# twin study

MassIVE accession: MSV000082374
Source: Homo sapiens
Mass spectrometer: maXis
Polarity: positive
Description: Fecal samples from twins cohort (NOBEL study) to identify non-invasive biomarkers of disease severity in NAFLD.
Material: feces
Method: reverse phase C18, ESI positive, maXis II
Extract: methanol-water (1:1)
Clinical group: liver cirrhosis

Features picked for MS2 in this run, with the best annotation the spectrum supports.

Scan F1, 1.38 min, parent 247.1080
156.0801 1000 C11H10N+
247.1076 324 C13H15N2O3+ precursor
129.0734 318
212.0674 265
230.0830 258
201.1080 219
130.0655 205 C9H8N+
157.0844 202
155.0735 162 C11H9N+•
184.0774 156
129.0899 136
140.0492 113 C10H6N+
155.0579 106 C7H9NO3+•
101.1035 99
202.0843 99
230.0277 93
130.0407 89
139.0835 89
Annotation?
Ion formula C13H15N2O3+; adduct and structure open. (p = 0.98)

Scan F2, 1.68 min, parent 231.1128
158.0966 1000 C11H12N+
231.1139 805 C13H15N2O2+ precursor
214.0872 466 C13H12NO2+
188.0701 290 C11H10NO2+
168.0810 139 C12H10N+
159.1006 111
215.0885 87
143.0729 82
130.0660 80 C9H8N+ indolylmethyl (quinolinium)
157.0852 61
169.0845 55
144.0791 50
146.0603 49 C9H8NO+
167.0727 41
Which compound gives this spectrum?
C13H14N2O2, seen as [M+H]+. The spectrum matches Tetrahydroharman-3-carboxylic acid, CC1NC(C(=O)O)Cc2c1[nH]c1ccccc21 (MSI level 2). Compound class: Harmala alkaloids.

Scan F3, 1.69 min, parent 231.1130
158.0964 1000 C11H12N+
214.0870 450 C13H12NO2+
231.1128 376 C13H15N2O2+ precursor
188.0698 216 C11H10NO2+
143.0728 169 C10H9N+•
168.0802 150 C12H10N+
130.0662 122
215.0898 94
159.0988 85
156.0799 78
157.0872 49
What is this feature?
Level 2: Tetrahydroharman-3-carboxylic acid | C13H14N2O2 | [M+H]+ | CC1NC(C(=O)O)Cc2c1[nH]c1ccccc21 No standard was run, so an isomer is possible. Belongs to Alkaloids and derivatives > Harmala alkaloids.

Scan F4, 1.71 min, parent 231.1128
158.0966 1000 C11H12N+
231.1127 364 C13H15N2O2+ precursor
214.0860 308 C13H12NO2+
143.0733 306 C10H9N+•
188.0711 180 C11H10NO2+
168.0805 171 C12H10N+
130.0643 127 C9H8N+ indolylmethyl (quinolinium)
159.0985 115
154.0658 79 C11H8N+
156.0802 74 C11H10N+
146.0600 73 C9H8NO+
157.0873 73
185.1057 58
187.1240 52 C12H15N2+
144.0770 52
What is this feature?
Level 2: Tetrahydroharman-3-carboxylic acid | C13H14N2O2 | [M+H]+ | c1cccc2c3c([nH]c12)C(C)NC(C(=O)O)C3. Compound class: Alkaloids and derivatives > Harmala alkaloids.

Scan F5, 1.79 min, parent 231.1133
158.0965 1000 C11H12N+
231.1132 311 C13H15N2O2+ precursor
214.0859 310 C13H12NO2+
188.0709 227 C11H10NO2+
143.0730 217 C10H9N+•
168.0814 174 C12H10N+
159.0993 117
130.0645 113 C9H8N+ indolylmethyl (quinolinium)
157.0857 72
144.0798 64
154.0653 61 C11H8N+
215.0873 40
What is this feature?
C13H14N2O2, seen as [M+H]+. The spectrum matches Tetrahydroharman-3-carboxylic acid, CC1NC(C(=O)O)Cc2c1[nH]c1ccccc21 (MSI level 2). A positional isomer or stereoisomer could give the same spectrum. Compound class: Alkaloids and derivatives / Harmala alkaloids.

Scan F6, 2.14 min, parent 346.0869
346.0868 1000 C16H16N3O4S+ precursor
212.0377 253 C9H10NO3S+
135.0548 222 C7H7N2O+
181.0759 67 C12H9N2+
313.1013 58
180.0683 56
215.1401 47
139.0623 39 C7H9NO2+•
150.0505 38 C3H8N3O4+
186.1219 31
273.1141 30
152.0157 28 C7H6NOS+
122.0625 26
184.0623 24
331.1324 24
166.0217 23
198.0183 23
201.1233 23
Best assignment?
Ion C16H16N3O4S+, likely [M+H]+ of C16H15N3O4S; structure open. Class: Benzimidazoles. (p = 0.93).
Chance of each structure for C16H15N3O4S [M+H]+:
COc1c(C(=O)O)cnc(CSc2nc3ccc(O)cc3[nH]2)c1C (in silico): 0.19
not listed: 0.81

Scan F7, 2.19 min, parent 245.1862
86.0964 1000 C5H12N+
96.0452 100 C5H6NO+
107.0497 93 C7H7O+
93.0441 74 C5H5N2+
129.1012 72
105.0703 69 C8H9+
131.0519 65
162.0929 65
121.0635 63
198.0890 63
170.0154 56
200.0566 56
87.1087 54
183.1485 54 C10H19N2O+
96.0334 52
228.1565 52
84.0799 50 C5H10N+
217.1401 50
What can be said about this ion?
Ion C12H25N2O3+, likely [M+H]+ of C12H24N2O3; structure open. Class: Carboxylic acids and derivatives. (p = 0.90).
Chance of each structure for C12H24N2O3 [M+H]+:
Leucylleucine, CC(C)CC(N)C(=O)NC(CC(C)C)C(=O)O: 0.26
H-Leu-Ile-OH, CCC(C)C(NC(=O)C(N)CC(C)C)C(=O)O: 0.07
H-Ile-Leu-OH, CCC(C)C(N)C(=O)NC(CC(C)C)C(=O)O: 0.04
not listed: 0.63

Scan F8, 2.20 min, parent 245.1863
86.0964 1000 C5H12N+
96.0432 548
103.0543 531 C8H7+
107.0492 169 C7H7O+
131.0429 132
132.1028 102 C6H14NO2+
144.0376 82
166.0343 79
180.1476 79
198.1864 79
190.1040 77
84.0706 74
177.0607 67
201.0496 65
226.0474 65
238.1384 62
138.0945 60
146.1165 60
Best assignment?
Ion C12H25N2O3+, likely [M+H]+ of C12H24N2O3; structure open. Class: Carboxylic acids and derivatives. (p = 0.92).
Chance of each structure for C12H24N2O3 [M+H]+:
Leucylleucine, CC(C)CC(N)C(=O)NC(CC(C)C)C(=O)O: 0.08
H-Leu-Ile-OH, CCC(C)C(NC(=O)C(N)CC(C)C)C(=O)O: 0.07
not listed: 0.85

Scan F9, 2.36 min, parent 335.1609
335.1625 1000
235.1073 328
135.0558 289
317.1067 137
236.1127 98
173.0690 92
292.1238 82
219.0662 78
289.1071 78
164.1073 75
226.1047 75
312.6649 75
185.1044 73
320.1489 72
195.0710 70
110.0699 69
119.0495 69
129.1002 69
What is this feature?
Not annotated.

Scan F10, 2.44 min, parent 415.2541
89.0598 1000 C4H9O2+ (*CCOCCO)
133.0859 924 C6H13O3+ (*CCOCCOCCO)
177.1125 268 C8H17O4+ (*CCOCCOCCOCCO)
415.2541 107 C18H39O10+ precursor
107.0703 76 C4H11O3+ (*OCCOCCO)
134.0892 62
178.1138 59
87.0430 54
371.2296 44
Identity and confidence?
Level 2: Nonaethylene glycol | C18H38O10 | [M+H]+ | OCCOCCOCCOCCOCCOCCOCCOCCOCCO. Compound class: Organic oxygen compounds / Organooxygen compounds.

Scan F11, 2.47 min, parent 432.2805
89.0604 1000 C4H9O2+
415.2564 757
133.0856 623 C6H13O3+
177.1145 418 C11H15NO+•
416.2595 150
195.0822 124
221.1342 94
126.0925 93
371.2245 90
255.1035 79
90.0622 76
273.1231 76
134.0587 74
134.0920 70
151.0971 70 C6H15O4+
178.1170 69
84.0794 65
185.0599 62 C12H9O2+
What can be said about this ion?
Ion formula C18H42NO10+; adduct and structure open. This ion alone may not settle the call. (p = 0.98)

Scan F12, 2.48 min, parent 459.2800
89.0599 1000 C4H9O2+
133.0861 990 C6H13O3+
177.1125 352 C8H17O4+
134.0892 74
459.2793 70 C20H43O11+ precursor
87.0423 43
Which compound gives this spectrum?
[M+H]+ of C20H42O11. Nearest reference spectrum decaethylene glycol, OCCOCCOCCOCCOCCOCCOCCOCCOCCOCCO; the fit is partial, so an isomer is as likely. (Organooxygen compounds)

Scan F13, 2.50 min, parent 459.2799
89.0597 1000 C4H9O2+
133.0858 796 C6H13O3+
177.1122 342 C8H17O4+
221.1377 66 C10H21O5+
87.0447 52 C4H7O2+
131.0695 45 C6H11O3+
Which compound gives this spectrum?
Formula C20H42O11, ion [M+H]+. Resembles decaethylene glycol (O(CCO)CCOCCOCCOCCOCCOCCOCCOCCOCCO) but not peak for peak; possibly an isomer. (Organic oxygen compounds > Organooxygen compounds)

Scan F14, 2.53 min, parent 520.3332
133.0861 1000 C6H13O3+
89.0597 825 C4H9O2+
503.3058 643 C22H47O12+
177.1120 617 C8H17O4+
504.3097 156
221.1388 153 C10H21O5+
520.3311 142 C22H50NO12+ precursor
134.0899 75
459.2821 69
265.1642 56
175.0959 52 C8H15O4+
415.2545 50
87.0441 49 C4H7O2+
327.2019 46
178.1158 46
283.1727 42
131.0703 41 C6H11O3+
Annotation?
[M+NH4]+ of C22H46O12. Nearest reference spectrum undecaethylene glycol, OCCOCCOCCOCCOCCOCCOCCOCCOCCOCCOCCO; the fit is partial, so an isomer is as likely. (Organic oxygen compounds / Organooxygen compounds)

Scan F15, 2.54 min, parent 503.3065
133.0856 1000 C6H13O3+ (*CCOCCOCCO)
89.0597 957 C4H9O2+ (*CCOCCO)
177.1113 262 C8H17O4+ (*CCOCCOCCOCCO)
503.3132 86
107.0696 79 C4H11O3+ (*OCCOCCO)
134.0891 69
221.1384 57 C10H21O5+ (*CCOCCOCCOCCOCCO)
87.0443 57 C4H7O2+
178.1147 55
501.2060 47
Annotation?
undecaethylene glycol, C22H46O12, [M+H]+, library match (level 2). SMILES O(CCOCCO)CCOCCOCCOCCOCCOCCOCCOCCOCCO. Belongs to Organic oxygen compounds / Organooxygen compounds. Possibly an in-source product of F14.

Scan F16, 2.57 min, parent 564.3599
133.0858 1000 C6H13O3+ (*CCOCCOCCO)
89.0598 989 C4H9O2+ (*CCOCCO)
177.1133 862
547.3307 803 C24H51O13+
564.3598 300 C24H54NO13+ precursor
221.1369 161
548.3361 146
320.1970 90
87.0445 89 C4H7O2+
265.1677 79
549.3397 68
503.3074 67 C22H47O12+ (*OCCOCCOCCOCCOCCOCCOCCOCCOCCOCCOCCO)
459.2814 65 C20H43O11+ (*OCCOCCOCCOCCOCCOCCOCCOCCOCCOCCO)
309.1900 57 C14H29O7+ (*CCOCCOCCOCCOCCOCCOCCO)
415.2536 50 C18H39O10+ (*OCCOCCOCCOCCOCCOCCOCCOCCOCCO)
219.1238 49 C10H19O5+
327.2029 47 C14H31O8+ (*OCCOCCOCCOCCOCCOCCOCCO)
283.1749 46 C12H27O7+ (*OCCOCCOCCOCCOCCOCCO)
What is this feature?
Best structure, with high confidence: dodecaethylene glycol, OCCOCCOCCOCCOCCOCCOCCOCCOCCOCCOCCOCCO (C24H50O13, [M+NH4]+). Class: Organooxygen compounds. (p = 0.97).
Chance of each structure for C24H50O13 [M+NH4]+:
dodecaethylene glycol, OCCOCCOCCOCCOCCOCCOCCOCCOCCOCCOCCOCCO: 0.97
not listed: 0.03

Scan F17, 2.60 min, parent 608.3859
89.0600 1000 C4H9O2+
133.0866 890 C6H13O3+
591.3608 840
177.1122 604 C8H17O4+
608.3869 390 C26H58NO14+ precursor
221.1372 229
592.3599 219
87.0445 99 C4H7O2+
371.2270 92
397.2393 88
309.1881 77
265.1634 71
131.0708 56
107.0697 56
415.2582 53
175.0942 51
327.1998 50
219.1248 48
Which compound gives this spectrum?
C26H54O14, [M+NH4]+: HO-PEG13-OH or an isomer (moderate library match). OCCOCCOCCOCCOCCOCCOCCOCCOCCOCCOCCOCCOCCO

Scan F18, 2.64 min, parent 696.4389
89.0603 1000 C4H9O2+ (*CCOCCO)
679.4105 932 C30H63O16+
133.0858 878 C6H13O3+ (*CCOCCOCCO)
177.1136 606
696.4375 593 C30H66NO16+ precursor
221.1394 229 C10H21O5+ (*CCOCCOCCOCCOCCO)
680.4150 179
224.1046 148 C12H16O4+•
87.0451 144
681.4149 120
151.0980 116
547.3292 115
399.1650 113
164.0704 109 C9H10NO2+
247.1447 104
287.0443 104
90.0680 102
157.1319 102
Best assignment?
Best structure, with high confidence: HO-PEG15-OH, OCCOCCOCCOCCOCCOCCOCCOCCOCCOCCOCCOCCOCCOCCOCCO (C30H62O16, [M+NH4]+). Class: Organooxygen compounds. (p = 0.91).
Chance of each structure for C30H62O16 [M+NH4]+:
HO-PEG15-OH, OCCOCCOCCOCCOCCOCCOCCOCCOCCOCCOCCOCCOCCOCCOCCO: 0.91
not listed: 0.09

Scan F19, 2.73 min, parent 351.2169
333.2062 1000 C20H29O4+
199.1483 204 C15H19+
331.1892 182
334.2076 139
157.0989 125
251.1780 116
259.1758 110
315.1938 101
285.1859 89 C19H25O2+
217.1572 83
187.1393 81
143.0910 78
137.0960 75 C9H13O+
297.1937 75
131.0845 74
147.0732 74
133.1022 72 C10H13+
287.1420 71
Which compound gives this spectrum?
Ion formula C20H31O5+; adduct and structure open. (p = 0.99)

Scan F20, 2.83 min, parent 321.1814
168.1023 1000 C9H14NO2+
150.0908 616 C9H12NO+
303.1711 439 C17H23N2O3+
178.0864 414 C10H12NO2+
136.0758 354 C8H10NO+
108.0809 318 C7H10N+
196.0962 312 C10H14NO3+
275.1745 296 C16H23N2O2+
293.1851 223 C16H25N2O3+
126.0907 169 C7H12NO+
321.1806 144 C17H25N2O4+ precursor
169.1015 124 C13H13+
83.0869 115
151.0952 89
285.1605 69 C17H21N2O2+
262.1658 64
294.1855 59
304.1769 58
What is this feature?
Ion formula C17H25N2O4+; adduct and structure open. (p = 1.00)

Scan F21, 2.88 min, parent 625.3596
593.3333 1000 C33H45N4O6+
344.1737 748 C19H24N2O4+•
468.2479 748 C26H34N3O5+
343.1654 384 C19H23N2O4+
594.3343 340
301.1533 287 C14H23NO6+•
469.2534 285
285.1596 251 C17H21N2O2+
345.1788 196
271.1443 139 C16H19N2O2+
269.1278 125 C16H17N2O2+
625.3591 124 C34H49N4O7+ precursor
212.1295 112
225.1361 98
622.0324 95
286.1611 94
211.1206 91
270.1320 90
Which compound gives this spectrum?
Ion C34H49N4O7+, likely [M+H]+ of C34H48N4O7; structure open. Class: Tetrapyrroles and derivatives. (p = 0.93)

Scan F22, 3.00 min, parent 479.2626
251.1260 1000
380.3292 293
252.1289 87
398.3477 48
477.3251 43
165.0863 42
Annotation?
No annotation.

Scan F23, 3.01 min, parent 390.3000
390.3004 1000 C24H40NO3+ precursor
355.2634 512 C24H35O2+
372.2901 226 C24H38NO2+
309.2578 212 C23H33+
337.2524 172 C24H33O+
356.2659 122
245.1534 85 C16H21O2+
373.2878 58
338.2573 43
227.1432 41
310.2614 38
145.1011 33 C11H13+
319.2393 27
215.1780 25
147.1172 24 C11H15+
149.1313 24
357.2713 21
What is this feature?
Ion formula C24H40NO3+; adduct and structure open. Class: Steroids and steroid derivatives. (p = 0.98)

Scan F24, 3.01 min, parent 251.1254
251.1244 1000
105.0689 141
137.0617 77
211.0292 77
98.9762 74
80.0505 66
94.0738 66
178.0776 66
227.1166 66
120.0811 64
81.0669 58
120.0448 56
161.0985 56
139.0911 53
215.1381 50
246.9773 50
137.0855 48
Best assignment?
Unknown.

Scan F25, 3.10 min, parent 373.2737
355.2620 1000 C24H35O2+
356.2661 416
373.2728 344 C24H37O3+ precursor
159.1157 306
105.0701 151 C8H9+
133.1013 142 C10H13+
161.1331 139 C12H17+
313.2107 113
145.1024 103
131.0838 97
147.1171 94 C11H15+
157.0972 90
81.0704 89 C6H9+
107.0889 84
119.0839 84
171.1171 81 C13H15+
215.1799 77 C16H23+
245.1552 77
Identity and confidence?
Ion formula C24H37O3+; adduct and structure open. Class: Steroids and steroid derivatives. (p = 1.00)

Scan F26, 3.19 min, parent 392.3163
374.3057 1000 C24H40NO2+
357.2791 937 C24H37O2+
392.3164 417 C24H42NO3+ precursor
375.3098 280
358.2827 234
339.2690 89 C24H35O+
147.1171 80 C11H15+
215.1790 74 C16H23+
109.1018 72 C8H13+
121.1011 68 C9H13+
161.1327 67 C12H17+
247.1696 63 C16H23O2+
135.1172 62 C10H15+
149.1324 62 C11H17+
133.1012 60 C10H13+
275.2012 60 C18H27O2+
107.0855 58 C8H11+
195.1381 56 C12H19O2+
Which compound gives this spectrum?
Ion formula C24H42NO3+; adduct and structure open. Class: Steroids and steroid derivatives. (p = 1.00)

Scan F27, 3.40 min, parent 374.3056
356.2946 1000 C24H38NO+
357.2975 307
355.2639 306
339.2695 206 C24H35O+
374.3051 199 C24H40NO2+ precursor
340.2687 78
337.2537 57
215.1806 54
147.1167 51 C11H15+
321.2585 47 C24H33+
95.0849 43 C7H11+
Which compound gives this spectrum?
Ion formula C24H40NO2+; adduct and structure open. Class: Steroids and steroid derivatives. (p = 0.99).
Chance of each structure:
CC(CCC(N)=O)C1CCC2C3CC=C4CC(O)CCC4(C)C3CCC12C as [M+H]+: 0.30
CC(CCC(N)=O)C1CCC2C3CCC4CC(O)CCC4(C)C3CC(O)C12C as [M+H-H2O]+: 0.20
not listed: 0.50

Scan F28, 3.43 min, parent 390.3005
355.2643 1000 C24H35O2+
390.3002 878 C24H40NO3+ precursor
373.2755 765 C24H37O3+
309.2589 749 C23H33+
337.2544 370 C24H33O+
145.1014 284 C11H13+
356.2670 271
310.2589 224
374.2765 179
201.1635 154 C15H21+
371.2621 134
319.2451 111
157.1036 104
107.0859 102 C8H11+
213.1613 101
95.0853 97 C7H11+
159.1152 94
131.0846 93 C10H11+
Best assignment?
Ion formula C24H40NO3+; adduct and structure open. Class: Steroids and steroid derivatives. (p = 0.99)

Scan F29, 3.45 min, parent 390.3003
390.3010 1000 C24H40NO3+ precursor
355.2632 769 C24H35O2+
309.2582 616 C23H33+
373.2737 520 C24H37O3+
356.2664 207
337.2537 191 C24H33O+
374.2779 132
310.2605 114
145.1011 93 C11H13+
338.2572 53
199.1470 47
354.2809 47 C24H36NO+
327.2697 43 C23H35O+
215.1788 43 C16H23+
201.1633 41 C15H21+
319.2438 35
161.1315 34
147.1169 33 C11H15+
What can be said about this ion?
Ion formula C24H40NO3+; adduct and structure open. Class: Steroids and steroid derivatives. (p = 0.99)
